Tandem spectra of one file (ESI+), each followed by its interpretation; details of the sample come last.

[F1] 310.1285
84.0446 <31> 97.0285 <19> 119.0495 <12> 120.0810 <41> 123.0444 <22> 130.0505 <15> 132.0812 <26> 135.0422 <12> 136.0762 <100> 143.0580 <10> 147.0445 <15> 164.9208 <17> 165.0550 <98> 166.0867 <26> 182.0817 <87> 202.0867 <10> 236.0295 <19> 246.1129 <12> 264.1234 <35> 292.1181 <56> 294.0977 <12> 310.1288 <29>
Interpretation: Composition C15H20NO6+; not identified further. Likely class: Carboxylic acids and derivatives. (p = 0.97). RT 0.5 min.
Peak formulas, by exact mass: 310.1288 C15H20NO6+ precursor; 294.0977 C14H16NO6+ (loss of CH4); 292.1181 C15H18NO5+ (loss of H2O); 264.1234 C14H18NO4+ (loss of CH2O2); 246.1129 C14H16NO3+ (loss of CH2O2 + H2O); 202.0867 C12H12NO2+; 182.0817 C9H12NO3+; 166.0867 C9H12NO2+; 165.0550 C9H9O3+; 147.0445 C9H7O2+; 136.0762 C8H10NO+; 132.0812 C9H10N+; 130.0505 C5H8NO3+; 123.0444 C7H7O2+; 120.0810 C8H10N+; 119.0495 C8H7O+; 97.0285 C5H5O2+; 84.0446 C4H6NO+

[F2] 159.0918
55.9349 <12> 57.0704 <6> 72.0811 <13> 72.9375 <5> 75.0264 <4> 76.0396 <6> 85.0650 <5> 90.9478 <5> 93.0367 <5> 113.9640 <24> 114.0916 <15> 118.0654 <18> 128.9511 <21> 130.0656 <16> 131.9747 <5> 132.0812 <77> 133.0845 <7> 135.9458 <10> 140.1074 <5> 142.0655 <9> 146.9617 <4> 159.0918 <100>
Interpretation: Composition C10H11N2+; not identified further. (p = 0.96). RT 1.0 min.
Peak formulas, by exact mass: 159.0918 C10H11N2+ precursor; 142.0655 C10H8N+ (loss of NH3); 132.0812 C9H10N+ (loss of HCN); 130.0656 C9H8N+ (loss of CH3N); 118.0654 C8H8N+ (loss of C2H3N)

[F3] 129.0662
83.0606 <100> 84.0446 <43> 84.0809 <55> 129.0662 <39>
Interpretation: Composition C5H9N2O2+; not identified further. Likely class: Carboxylic acids and derivatives. (p = 1.00). RT 0.3 min.
Structure candidates, most likely first: Glutamine, NC(=O)CCC(N)C(=O)O as [M+H-H2O]+ (0.30); 2-Amino-4-cyanobutanoic acid, N#CCCC(N)C(=O)O as [M+H]+ (0.17); 5-amino-3,4-dihydro-2H-pyrrole-2-carboxylic acid, NC1=NC(C(=O)O)CC1 as [M+H]+ (0.06); something else (0.47)
Peak formulas, by exact mass: 129.0662 C5H9N2O2+ precursor; 84.0446 C4H6NO+ (loss of CH3NO); 83.0606 C4H7N2+ (loss of CH2O2)

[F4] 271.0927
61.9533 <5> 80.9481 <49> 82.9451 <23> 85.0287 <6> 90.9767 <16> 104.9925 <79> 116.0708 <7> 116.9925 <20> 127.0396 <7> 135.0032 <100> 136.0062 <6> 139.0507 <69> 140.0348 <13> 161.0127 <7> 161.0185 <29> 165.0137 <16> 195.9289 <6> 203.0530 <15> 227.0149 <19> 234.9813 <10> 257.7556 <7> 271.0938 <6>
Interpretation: Ion C11H15N2O6+, likely [M+H]+ of C11H14N2O6; structure open. (p = 0.91). RT 0.4 min.
Peak formulas, by exact mass: 271.0938 C11H15N2O6+ precursor; 165.0137 C3H5N2O6+; 140.0348 C6H6NO3+; 139.0507 C6H7N2O2+; 135.0032 C2H3N2O5+; 127.0396 C6H7O3+; 116.9925 C2HN2O4+; 116.0708 C5H10NO2+; 85.0287 C4H5O2+

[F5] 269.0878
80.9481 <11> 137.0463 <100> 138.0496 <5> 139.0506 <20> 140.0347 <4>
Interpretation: Ion C10H13N4O5+, likely [M+H]+ of C10H12N4O5; structure open. Likely class: Purine nucleosides. (p = 1.00). RT 0.4 min.
Structure candidates for C10H12N4O5 [M+H]+, most likely first: Inosine, O=c1nc[nH]c2c1ncn2C1OC(CO)C(O)C1O (0.30); Allopurinol riboside, OCC1OC(n2ncc3c(O)ncnc32)C(O)C1O (0.11); something else (0.59)
Peak formulas, by exact mass: 137.0463 C5H5N4O+

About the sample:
Source: Homo sapiens
Mass spectrometer: Q Exactive
Study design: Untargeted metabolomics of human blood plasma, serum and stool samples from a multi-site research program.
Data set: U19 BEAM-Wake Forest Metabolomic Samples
